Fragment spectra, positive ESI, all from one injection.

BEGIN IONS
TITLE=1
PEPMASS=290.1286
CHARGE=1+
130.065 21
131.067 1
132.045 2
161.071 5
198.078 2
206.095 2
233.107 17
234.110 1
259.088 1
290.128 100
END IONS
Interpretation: C18H16N3O+; most likely C18H15N3O as [M+H]+. No structure assigned. Confidence 0.91. RT 3.8 min.
Peaks: 130.065: C9H8N+; 132.045: C8H6NO+; 161.071: C9H9N2O+; 206.095: C15H12N+ (loss of C3H4N2O); 233.107: C16H13N2+ (loss of C2H3NO); 290.128: C18H16N3O+ precursor

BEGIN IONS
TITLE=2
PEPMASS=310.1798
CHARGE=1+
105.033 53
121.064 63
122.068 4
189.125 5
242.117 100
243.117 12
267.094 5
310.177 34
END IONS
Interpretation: The ion is C20H24NO2+. Confidence 1.00. RT 6.6 min.
Peaks: 105.033: C7H5O+; 121.064: C8H9O+; 242.117: C15H16NO2+ (loss of C5H8); 243.117: C19H15+ (loss of CH9NO2); 310.177: C20H24NO2+ precursor

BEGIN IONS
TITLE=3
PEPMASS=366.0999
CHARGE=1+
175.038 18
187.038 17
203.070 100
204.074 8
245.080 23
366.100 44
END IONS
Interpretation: The ion is C17H20NO6S+. Confidence 0.98. RT 2.4 min.
Peaks: 187.038: C11H7O3+; 203.070: C12H11O3+; 245.080: C14H13O4+; 366.100: C17H20NO6S+ precursor

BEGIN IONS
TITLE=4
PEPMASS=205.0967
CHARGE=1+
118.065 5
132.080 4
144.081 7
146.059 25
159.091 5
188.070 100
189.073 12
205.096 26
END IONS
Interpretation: Neutral formula C11H12N2O2 ([M+H]+); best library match Tryptophan, SMILES NC(Cc1c[nH]c2ccccc12)C(=O)O. Alternative with the same formula: O=C(O)CNCc1c[nH]c2ccccc12. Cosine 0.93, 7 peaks. RT 1.3 min.
Peaks: 118.065: C8H8N+ (loss of C3H5NO2); 132.080: C9H10N+ (loss of C2H3NO2); 144.081: C10H10N+ (loss of CH3NO2); 146.059: C9H8NO+ (loss of C2H5NO); 159.091: C10H11N2+ (loss of CH2O2); 188.070: C11H10NO2+ (loss of NH3); 205.096: C11H13N2O2+ precursor

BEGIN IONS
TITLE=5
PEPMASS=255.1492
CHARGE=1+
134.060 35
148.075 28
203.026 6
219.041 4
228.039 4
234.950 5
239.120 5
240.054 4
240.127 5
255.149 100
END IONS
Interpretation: C16H19N2O+; most likely C16H18N2O as [M+H]+. No structure assigned. Class: Benzene and substituted derivatives. Confidence 0.90. RT 5.1 min.
Candidates for C16H18N2O [M+H]+, with the chance of each: N,N-dimethyl-4-[4-(methylamino)benzoyl]aniline, CNc1ccc(C(=O)c2ccc(N(C)C)cc2)cc1: 38%; 1-Ethyl-3-methyldiphenylurea, CCN(C(=O)N(C)c1ccccc1)c1ccccc1: 18%; N-benzyl-4-(dimethylamino)benzamide, CN(C)c1ccc(C(=O)NCc2ccccc2)cc1: 5%; other: 39%
Peaks: 134.060: C8H8NO+; 148.075: C9H10NO+; 255.149: C16H19N2O+ precursor

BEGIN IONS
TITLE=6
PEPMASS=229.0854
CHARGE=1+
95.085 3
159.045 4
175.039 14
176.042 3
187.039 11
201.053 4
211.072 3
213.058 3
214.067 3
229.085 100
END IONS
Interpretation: The ion is C14H13O3+. Confidence 1.00. RT 4.9 min.
Candidates for C14H12O3 [M+H]+, with the chance of each: angenomalin, C=C(C)C1Cc2c(ccc3ccc(=O)oc23)O1: 6%; 2-prop-1-en-2-yl-2,3-dihydrofuro[2,3-g]chromen-6-one, C=C(C)C1Cc2cc3oc(=O)ccc3cc2O1: 4%; other: 90%
Peaks: 175.039: C10H7O3+ (loss of C4H6); 187.039: C11H7O3+ (loss of C3H6); 201.053: C12H9O3+ (loss of C2H4); 229.085: C14H13O3+ precursor

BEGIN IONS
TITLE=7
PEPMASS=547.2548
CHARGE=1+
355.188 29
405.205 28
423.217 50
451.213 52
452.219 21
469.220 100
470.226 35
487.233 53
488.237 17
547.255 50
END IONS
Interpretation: The ion is C29H39O10+. Confidence 0.99. RT 3.7 min.
Peaks: 355.188: C22H27O4+; 405.205: C26H29O4+; 423.217: C26H31O5+; 451.213: C27H31O6+ (loss of C2H8O4); 452.219: C27H32O6+•; 469.220: C27H33O7+ (loss of C2H6O3); 487.233: C27H35O8+ (loss of C2H4O2); 547.255: C29H39O10+ precursor

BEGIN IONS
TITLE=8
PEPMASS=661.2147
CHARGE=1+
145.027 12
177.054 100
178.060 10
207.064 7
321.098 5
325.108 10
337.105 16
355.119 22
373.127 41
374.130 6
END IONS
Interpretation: The ion is C32H37O15+. Confidence 0.98. RT 2.6 min.
Peaks: 145.027: C9H5O2+; 177.054: C10H9O3+; 207.064: C11H11O4+; 321.098: C16H17O7+; 325.108: C19H17O5+; 337.105: C20H17O5+; 373.127: C20H21O7+

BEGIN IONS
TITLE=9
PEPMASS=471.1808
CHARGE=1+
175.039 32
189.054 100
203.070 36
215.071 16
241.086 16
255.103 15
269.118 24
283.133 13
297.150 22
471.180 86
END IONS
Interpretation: C29H27O6+; most likely C29H26O6 as [M+H]+. No structure assigned. Class: Coumarins and derivatives. Confidence 0.92. RT 6.7 min.
Peaks: 175.039: C10H7O3+; 189.054: C11H9O3+; 203.070: C12H11O3+; 241.086: C15H13O3+; 269.118: C17H17O3+; 283.133: C18H19O3+; 297.150: C19H21O3+; 471.180: C29H27O6+ precursor

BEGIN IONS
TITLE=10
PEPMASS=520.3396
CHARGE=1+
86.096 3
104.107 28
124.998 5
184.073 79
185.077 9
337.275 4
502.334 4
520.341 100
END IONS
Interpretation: Fragments are those of a lysophosphatidylcholine. Mass fits LPC 18:2, C26H50NO7P, as [M+H]+. RT 7.0 min.
Peaks: 86.096: C5H12N+; 104.107: C5H14NO+; 184.073: C5H15NO4P+; 520.341: C26H51NO7P+ precursor

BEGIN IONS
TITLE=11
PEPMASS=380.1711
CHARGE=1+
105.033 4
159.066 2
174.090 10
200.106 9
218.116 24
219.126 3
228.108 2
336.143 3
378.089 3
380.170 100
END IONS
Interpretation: C19H26NO7+; most likely C19H25NO7 as [M+H]+. No structure assigned. Confidence 0.90. RT 1.6 min.
Peaks: 105.033: C7H5O+; 174.090: C11H12NO+; 200.106: C13H14NO+; 218.116: C13H16NO2+; 219.126: C13H17NO2+•; 228.108: C7H18NO7+; 336.143: C17H22NO6+ (loss of C2H4O); 380.170: C19H26NO7+ precursor

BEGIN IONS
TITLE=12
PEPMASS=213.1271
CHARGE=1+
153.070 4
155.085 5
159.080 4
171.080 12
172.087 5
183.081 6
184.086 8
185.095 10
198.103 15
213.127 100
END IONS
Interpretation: The ion is C15H17O+. Confidence 1.00. RT 6.0 min.
Peaks: 153.070: C12H9+ (loss of C3H8O); 155.085: C12H11+ (loss of C3H6O); 159.080: C11H11O+ (loss of C4H6); 171.080: C12H11O+ (loss of C3H6); 185.095: C13H13O+ (loss of C2H4); 198.103: C14H14O+•; 213.127: C15H17O+ precursor

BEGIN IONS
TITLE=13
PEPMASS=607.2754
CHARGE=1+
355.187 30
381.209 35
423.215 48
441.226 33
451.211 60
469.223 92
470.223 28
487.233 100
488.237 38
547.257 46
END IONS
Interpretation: C31H43O12+; most likely C31H42O12 as [M+H]+. No structure assigned. Confidence 0.95. RT 3.8 min.
Peaks: 423.215: C26H31O5+; 441.226: C26H33O6+; 469.223: C27H33O7+; 487.233: C27H35O8+

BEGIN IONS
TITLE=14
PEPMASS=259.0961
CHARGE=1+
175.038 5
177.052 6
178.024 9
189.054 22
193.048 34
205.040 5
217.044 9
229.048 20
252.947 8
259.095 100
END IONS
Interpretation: The ion is C15H15O4+. Class: Coumarins and derivatives. Confidence 0.98. RT 5.5 min.
Candidates for C15H14O4 [M+H]+, with the chance of each: 5-Methoxyseselin, COc1cc2c(c3oc(=O)ccc13)C=CC(C)(C)O2: 10%; 5-hydroxy-2,2,8-trimethylpyrano[2,3-f]chromen-10-one, Cc1cc(=O)c2c3c(c(O)cc2o1)C=CC(C)(C)O3: 5%; COc1c2c(c(O)c3c(OC)cccc13)C(=O)CC2: 4%; other: 81%
Peaks: 175.038: C10H7O3+ (loss of C5H8O); 189.054: C11H9O3+ (loss of C4H6O); 193.048: C10H9O4+ (loss of C5H6); 229.048: C13H9O4+ (loss of C2H6); 259.095: C15H15O4+ precursor

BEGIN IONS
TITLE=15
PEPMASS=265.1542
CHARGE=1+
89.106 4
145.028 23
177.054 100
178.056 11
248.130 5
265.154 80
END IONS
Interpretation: [M+H]+ of Feruloylputrescine (C14H20N2O3); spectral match. COc1cc(C=CC(=O)NCCCCN)ccc1O Regioisomers cannot be ruled out by MS2. (Phenylpropanoids and polyketides > Cinnamic acids and derivatives). RT 1.4 min.
Peaks: 145.028: C9H5O2+; 177.054: C10H9O3+ feruloyl acylium; 265.154: C14H21N2O3+ precursor

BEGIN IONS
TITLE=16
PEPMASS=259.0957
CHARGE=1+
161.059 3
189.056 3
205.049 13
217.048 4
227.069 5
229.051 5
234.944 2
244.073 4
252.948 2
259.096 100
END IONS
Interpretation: The ion is C15H15O4+. Confidence 0.99. RT 4.7 min.
Candidates, with the chance of each: Ptaeroxylin, CC1=CCc2c(cc3oc(C)cc(=O)c3c2O)OC1 as [M+H]+: 19%; C=C(C)C(O)Cc1c(O)c(OC)cc2ccc(=O)oc12 as [M+H-H2O]+: 10%; other: 71%
Peaks: 161.059: C10H9O2+ (loss of C5H6O2); 205.049: C11H9O4+ (loss of C4H6); 217.048: C12H9O4+ (loss of C3H6); 227.069: C14H11O3+ (loss of CH4O); 244.073: C14H12O4+•; 259.096: C15H15O4+ precursor

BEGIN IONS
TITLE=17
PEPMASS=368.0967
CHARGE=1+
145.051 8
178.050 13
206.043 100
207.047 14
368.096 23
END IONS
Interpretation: C16H18NO9+; most likely C16H17NO9 as [M+H]+. No structure assigned. Confidence 0.94. RT 1.3 min.
Candidates for C16H17NO9 [M+H]+, with the chance of each: Xanthurenate-8-O-glucoside, O=C(O)c1cc(O)c2cccc(OC3OC(CO)C(O)C(O)C3O)c2n1: 15%; other: 85%
Peaks: 178.050: C9H8NO3+; 206.043: C10H8NO4+; 368.096: C16H18NO9+ precursor

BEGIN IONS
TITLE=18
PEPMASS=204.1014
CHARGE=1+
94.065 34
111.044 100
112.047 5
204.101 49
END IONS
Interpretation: The ion is C12H14NO2+. Confidence 0.99. RT 2.6 min.
Peaks: 94.065: C6H8N+; 111.044: C6H7O2+ (loss of C6H7N); 204.101: C12H14NO2+ precursor

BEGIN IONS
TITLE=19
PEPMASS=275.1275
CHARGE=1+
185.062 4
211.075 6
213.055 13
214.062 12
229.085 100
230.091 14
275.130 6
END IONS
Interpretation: C16H19O4+; most likely C16H18O4 as [M+H]+. No structure assigned. Class: Coumarins and derivatives. Confidence 0.98. RT 4.9 min.
Candidates for C16H18O4 [M+H]+, with the chance of each: CCOC(C)(C)C=Cc1cc2ccc(=O)oc2cc1O (in silico): 6%; CCOC(C)(C)C1Cc2cc3ccc(=O)oc3cc2O1 (in silico): 5%; CCOC1Cc2cc3ccc(=O)oc3cc2OC1(C)C (in silico): 3%; other: 86%
Peaks: 211.075: C14H11O2+ (loss of C2H8O2); 213.055: C13H9O3+ (loss of C3H10O); 214.062: C13H10O3+•; 229.085: C14H13O3+ (loss of C2H6O); 275.130: C16H19O4+ precursor

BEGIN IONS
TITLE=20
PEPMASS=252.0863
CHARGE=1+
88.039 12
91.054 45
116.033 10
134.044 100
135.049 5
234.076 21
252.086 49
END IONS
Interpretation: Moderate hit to Phenylacetylaspartic acid, O=C(Cc1ccccc1)NC(CC(=O)O)C(=O)O; C12H13NO5 as [M+H]+. The formula is firmer than the structure. Class: Carboxylic acids and derivatives. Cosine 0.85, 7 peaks. RT 1.8 min.
Peaks: 88.039: C3H6NO2+; 91.054: C7H7+; 134.044: C4H8NO4+; 234.076: C12H12NO4+ (loss of H2O); 252.086: C12H14NO5+ precursor

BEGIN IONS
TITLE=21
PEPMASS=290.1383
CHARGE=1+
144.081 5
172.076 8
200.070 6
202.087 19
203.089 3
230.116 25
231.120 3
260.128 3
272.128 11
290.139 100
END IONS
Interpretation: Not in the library, but it fragments like Dubinidine (COc1c2c(nc3ccccc13)OC(C(C)(O)CO)C2) offset by +14.0157 = +CH2. 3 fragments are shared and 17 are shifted. So [M+H]+ of C16H19NO4. The link is tentative. RT 1.6 min.
Peaks: 144.081: C10H10N+; 172.076: C11H10NO+; 200.070: C12H10NO2+ (loss of C4H10O2); 202.087: C12H12NO2+ (loss of C4H8O2); 230.116: C14H16NO2+ (loss of C2H4O2); 272.128: C16H18NO3+ (loss of H2O); 290.139: C16H20NO4+ precursor

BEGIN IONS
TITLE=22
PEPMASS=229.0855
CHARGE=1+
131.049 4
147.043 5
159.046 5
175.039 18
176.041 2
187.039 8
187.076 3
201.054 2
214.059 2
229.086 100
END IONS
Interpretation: C14H13O3+; most likely C14H12O3 as [M+H]+. No structure assigned. Confidence 0.96. RT 4.5 min.
Candidates for C14H12O3 [M+H]+, with the chance of each: Seselin, CC1(C)C=Cc2c(ccc3ccc(=O)oc23)O1: 10%; Xanthyletin, CC1(C)C=Cc2cc3ccc(=O)oc3cc2O1: 10%; other: 80%
Peaks: 131.049: C9H7O+ (loss of C5H6O2); 147.043: C9H7O2+ (loss of C5H6O); 175.039: C10H7O3+ (loss of C4H6); 187.039: C11H7O3+ (loss of C3H6); 187.076: C12H11O2+ (loss of C2H2O); 201.054: C12H9O3+ (loss of C2H4); 229.086: C14H13O3+ precursor

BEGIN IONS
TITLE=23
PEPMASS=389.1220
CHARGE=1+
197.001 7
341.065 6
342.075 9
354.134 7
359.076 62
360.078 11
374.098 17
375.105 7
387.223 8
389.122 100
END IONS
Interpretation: C20H21O8+; most likely C20H20O8 as [M+H]+. No structure assigned. Class: Flavonoids. Confidence 0.91. RT 4.4 min.
Candidates for C20H20O8 [M+H]+, with the chance of each: 5-Demethylnobiletin, COc1ccc(-c2cc(=O)c3c(O)c(OC)c(OC)c(OC)c3o2)cc1OC: 7%; 4'-hydroxy-3',5,6,7,8-pentamethoxyflavone, COc1cc(-c2cc(=O)c3c(OC)c(OC)c(OC)c(OC)c3o2)ccc1O: 4%; UNII-8YB4C23QVN, COc1ccc(-c2cc(=O)c3c(OC)c(OC)c(O)c(OC)c3o2)cc1OC: 4%; other: 85%
Peaks: 341.065: C18H13O7+ (loss of C2H8O); 342.075: C18H14O7+•; 359.076: C18H15O8+ (loss of C2H6); 374.098: C19H18O8+•; 389.122: C20H21O8+ precursor

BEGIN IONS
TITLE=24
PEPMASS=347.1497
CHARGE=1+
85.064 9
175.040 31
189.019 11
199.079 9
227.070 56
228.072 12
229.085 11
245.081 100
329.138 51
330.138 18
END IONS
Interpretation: C19H23O6+; most likely C19H22O6 as [M+H]+. No structure assigned. Class: Coumarins and derivatives. Confidence 0.95. RT 5.9 min.
Candidates for C19H22O6 [M+H]+, with the chance of each: CC(C)CC(=O)OC1C(O)c2c(ccc3ccc(=O)oc23)OC1(C)C: 47%; CCC(C)C(=O)OC1C(O)c2c(ccc3ccc(=O)oc23)OC1(C)C: 8%; CC(C)CC(=O)OC1c2c(ccc3ccc(=O)oc23)OC(C)(C)C1O: 3%; other: 42%
Peaks: 85.064: C5H9O+; 227.070: C14H11O3+; 229.085: C14H13O3+; 245.081: C14H13O4+; 329.138: C19H21O5+ (loss of H2O)

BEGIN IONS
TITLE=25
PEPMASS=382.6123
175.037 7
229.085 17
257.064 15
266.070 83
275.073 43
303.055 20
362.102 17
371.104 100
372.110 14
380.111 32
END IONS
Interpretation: No confident match or formula. RT 5.5 min.

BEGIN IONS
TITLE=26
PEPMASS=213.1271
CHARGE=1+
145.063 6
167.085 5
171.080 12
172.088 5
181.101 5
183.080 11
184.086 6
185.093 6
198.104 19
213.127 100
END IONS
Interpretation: The ion is C15H17O+. Confidence 1.00. RT 6.0 min.
Peaks: 167.085: C13H11+ (loss of C2H6O); 171.080: C12H11O+ (loss of C3H6); 172.088: C12H12O+•; 181.101: C14H13+ (loss of CH4O); 183.080: C13H11O+ (loss of C2H6); 198.104: C14H14O+•; 213.127: C15H17O+ precursor

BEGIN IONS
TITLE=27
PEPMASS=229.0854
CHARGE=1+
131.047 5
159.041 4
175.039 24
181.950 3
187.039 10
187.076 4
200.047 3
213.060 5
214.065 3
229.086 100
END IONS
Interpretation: The ion is C14H13O3+. Confidence 0.99. RT 1.5 min.
Candidates, with the chance of each: Marmesin, CC(C)(O)C1Cc2cc3ccc(=O)oc3cc2O1 as [M+H-H2O]+: 25%; 2-prop-1-en-2-yl-2,3-dihydrofuro[2,3-g]chromen-6-one, C=C(C)C1Cc2cc3oc(=O)ccc3cc2O1 as [M+H]+: 10%; CC1(C)Oc2ccc3ccc(=O)oc3c2CC1O as [M+H-H2O]+: 9%; Aegelinol, CC1(C)Oc2cc3oc(=O)ccc3cc2CC1O as [M+H-H2O]+: 7%; other: 49%
Peaks: 175.039: C10H7O3+ (loss of C4H6); 187.039: C11H7O3+ (loss of C3H6); 200.047: C12H8O3+•; 229.086: C14H13O3+ precursor

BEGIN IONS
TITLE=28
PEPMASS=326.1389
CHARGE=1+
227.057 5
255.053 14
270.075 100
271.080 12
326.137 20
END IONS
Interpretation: The ion is C19H20NO4+. Confidence 1.00. RT 6.2 min.
Candidates for C19H19NO4 [M+H]+, with the chance of each: Junosine, CC(C)=CCc1c(O)cc2c(c1O)c(=O)c1cccc(O)c1n2C: 22%; Buxifoliadine C, COc1cc2[nH]c3c(O)cccc3c(=O)c2c(O)c1CC=C(C)C: 10%; Glycocitrine-I, CC(C)=CCc1c(O)cc(O)c2c(=O)c3cccc(O)c3n(C)c12: 6%; other: 62%
Peaks: 255.053: C14H9NO4+•; 270.075: C15H12NO4+ (loss of C4H8); 326.137: C19H20NO4+ precursor

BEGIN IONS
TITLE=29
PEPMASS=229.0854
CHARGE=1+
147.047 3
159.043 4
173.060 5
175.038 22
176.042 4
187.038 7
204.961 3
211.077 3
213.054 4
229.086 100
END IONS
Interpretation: C14H13O3+; most likely C14H12O3 as [M+H]+. No structure assigned. Confidence 0.90. RT 4.0 min.
Candidates for C14H12O3 [M+H]+, with the chance of each: Seselin, CC1(C)C=Cc2c(ccc3ccc(=O)oc23)O1: 18%; Xanthyletin, CC1(C)C=Cc2cc3ccc(=O)oc3cc2O1: 11%; other: 71%
Peaks: 159.043: C10H7O2+ (loss of C4H6O); 173.060: C11H9O2+ (loss of C3H4O); 175.038: C10H7O3+ (loss of C4H6); 187.038: C11H7O3+ (loss of C3H6); 213.054: C13H9O3+ (loss of CH4); 229.086: C14H13O3+ precursor

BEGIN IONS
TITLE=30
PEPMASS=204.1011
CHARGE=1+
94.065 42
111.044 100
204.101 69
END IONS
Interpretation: The ion is C12H14NO2+. Confidence 0.99. RT 2.6 min.
Candidates for C12H13NO2 [M+H]+, with the chance of each: [5-(anilinomethyl)furan-2-yl]methanol, OCc1ccc(CNc2ccccc2)o1: 18%; other: 82%
Peaks: 94.065: C6H8N+; 111.044: C6H7O2+ (loss of C6H7N); 204.101: C12H14NO2+ precursor

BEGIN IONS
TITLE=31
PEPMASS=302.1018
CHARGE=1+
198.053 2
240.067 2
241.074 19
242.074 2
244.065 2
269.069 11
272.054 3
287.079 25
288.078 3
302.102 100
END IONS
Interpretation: C16H16NO5+; most likely C16H15NO5 as [M+H]+. No structure assigned. Class: Quinolines and derivatives. Confidence 0.97. RT 4.4 min.
Candidates for C16H15NO5 [M+H]+, with the chance of each: Citpressine I, COc1cc(O)c2c(=O)c3ccc(O)c(OC)c3n(C)c2c1: 15%; grandisine I, COc1cc(O)c2c(=O)c3ccc(OC)c(O)c3n(C)c2c1: 5%; other: 80%
Peaks: 241.074: C14H11NO3+•; 272.054: C14H10NO5+ (loss of C2H6); 287.079: C15H13NO5+•; 302.102: C16H16NO5+ precursor

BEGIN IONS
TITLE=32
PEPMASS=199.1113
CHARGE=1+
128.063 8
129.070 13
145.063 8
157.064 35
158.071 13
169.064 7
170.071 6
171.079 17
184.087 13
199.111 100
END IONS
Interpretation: The ion is C14H15O+. Confidence 1.00. RT 4.6 min.
Peaks: 129.070: C10H9+ (loss of C4H6O); 157.064: C11H9O+ (loss of C3H6); 158.071: C11H10O+•; 169.064: C12H9O+ (loss of C2H6); 184.087: C13H12O+•; 199.111: C14H15O+ precursor

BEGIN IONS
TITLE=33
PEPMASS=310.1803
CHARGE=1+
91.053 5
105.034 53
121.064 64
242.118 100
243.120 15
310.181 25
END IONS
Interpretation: The ion is C20H24NO2+. Class: Benzene and substituted derivatives. Confidence 1.00. RT 6.6 min.
Peaks: 105.034: C7H5O+; 121.064: C8H9O+; 242.118: C15H16NO2+ (loss of C5H8); 310.181: C20H24NO2+ precursor

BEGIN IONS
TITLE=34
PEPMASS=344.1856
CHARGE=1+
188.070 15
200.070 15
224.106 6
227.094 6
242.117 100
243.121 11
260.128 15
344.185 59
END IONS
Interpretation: The ion is C20H26NO4+. Class: Quinolines and derivatives. Confidence 1.00. RT 5.5 min.
Peaks: 188.070: C11H10NO2+; 200.070: C12H10NO2+; 224.106: C15H14NO+; 242.117: C15H16NO2+; 260.128: C15H18NO3+ (loss of C5H8O); 344.185: C20H26NO4+ precursor

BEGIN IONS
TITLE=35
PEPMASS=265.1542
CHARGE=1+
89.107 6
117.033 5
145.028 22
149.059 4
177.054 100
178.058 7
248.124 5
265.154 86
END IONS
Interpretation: Neutral formula C14H20N2O3 ([M+H]+); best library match Feruloylputrescine, SMILES C(=Cc1ccc(O)c(OC)c1)C(=O)NCCCCN. Stereochemistry is not determined. Class: Cinnamic acids and derivatives. RT 1.4 min.
Peaks: 89.107: C4H13N2+ (piece *NCCCCN); 117.033: C8H5O+; 145.028: C9H5O2+; 149.059: C9H9O2+ (piece *C=Cc1ccc(O)c(OC)c1); 177.054: C10H9O3+ feruloyl acylium; 265.154: C14H21N2O3+ precursor

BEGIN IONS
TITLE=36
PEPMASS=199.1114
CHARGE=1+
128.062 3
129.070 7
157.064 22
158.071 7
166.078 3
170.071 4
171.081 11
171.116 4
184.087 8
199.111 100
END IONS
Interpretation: The ion is C14H15O+. Confidence 1.00. RT 4.6 min.
Peaks: 128.062: C10H8+•; 129.070: C10H9+ (loss of C4H6O); 157.064: C11H9O+ (loss of C3H6); 166.078: C13H10+•; 171.081: C12H11O+ (loss of C2H4); 171.116: C13H15+ (loss of CO); 199.111: C14H15O+ precursor

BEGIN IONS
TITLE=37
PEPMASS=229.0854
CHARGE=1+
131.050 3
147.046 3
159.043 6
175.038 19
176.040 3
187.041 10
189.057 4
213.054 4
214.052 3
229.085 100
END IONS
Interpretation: The ion is C14H13O3+. Confidence 1.00. RT 2.7 min.
Candidates, with the chance of each: Marmesin, CC(C)(O)C1Cc2cc3ccc(=O)oc3cc2O1 as [M+H-H2O]+: 12%; 2-prop-1-en-2-yl-2,3-dihydrofuro[2,3-g]chromen-6-one, C=C(C)C1Cc2cc3oc(=O)ccc3cc2O1 as [M+H]+: 11%; angenomalin, C=C(C)C1Cc2c(ccc3ccc(=O)oc23)O1 as [M+H]+: 8%; other: 69%
Peaks: 131.050: C9H7O+ (loss of C5H6O2); 159.043: C10H7O2+ (loss of C4H6O); 175.038: C10H7O3+ (loss of C4H6); 213.054: C13H9O3+ (loss of CH4); 229.085: C14H13O3+ precursor

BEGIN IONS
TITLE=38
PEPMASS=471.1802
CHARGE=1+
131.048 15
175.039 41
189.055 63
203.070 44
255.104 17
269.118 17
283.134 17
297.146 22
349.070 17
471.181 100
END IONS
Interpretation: C29H27O6+; most likely C29H26O6 as [M+H]+. No structure assigned. Confidence 0.90. RT 6.8 min.
Peaks: 131.048: C9H7O+; 175.039: C10H7O3+; 189.055: C11H9O3+; 203.070: C12H11O3+; 269.118: C17H17O3+; 349.070: C20H13O6+; 471.181: C29H27O6+ precursor

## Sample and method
Organism or sample type: Citrus sinensis
Mass spectrometer: maXis 4G
Study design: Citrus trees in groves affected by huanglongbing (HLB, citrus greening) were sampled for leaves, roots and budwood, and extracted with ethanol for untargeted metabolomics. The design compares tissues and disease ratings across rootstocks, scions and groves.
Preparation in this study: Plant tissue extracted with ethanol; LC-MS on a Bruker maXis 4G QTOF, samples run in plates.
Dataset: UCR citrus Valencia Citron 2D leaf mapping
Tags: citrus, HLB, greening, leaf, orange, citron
